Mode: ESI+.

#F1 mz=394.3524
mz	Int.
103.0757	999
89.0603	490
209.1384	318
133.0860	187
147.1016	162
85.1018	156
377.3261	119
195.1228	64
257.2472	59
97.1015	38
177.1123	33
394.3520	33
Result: Fragments: 377.3261 C21H45O5+, 209.1384 C9H21O5+, 195.1228 C8H19O5+, 147.1016 C7H15O3+, 103.0757 C5H11O2+, 85.1018 C6H13+. Likely formula C21H44O5 ([M+NH4]+, ion C21H48NO5+). Likely class: Organooxygen compounds. Estimated probability 0.99. Elutes at 11.2 min.
Candidates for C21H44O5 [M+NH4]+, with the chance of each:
  1-[2-[2-[2-(2-methoxyethoxy)ethoxy]ethoxy]ethoxy]dodecane, CCCCCCCCCCCCOCCOCCOCCOCCOC (43%)
  none of these (57%)

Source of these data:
Source given for the study: environmental samples
Acquired on: Q Exactive
Preparation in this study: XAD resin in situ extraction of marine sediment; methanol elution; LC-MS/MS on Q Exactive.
Extract: XAD resin in situ extraction
Material: marine sediment
Study: LC-MS/MS of XAD in situ extraction of marine sediment
Tags: XAD resine, Marine sediment, LC-MS/MS
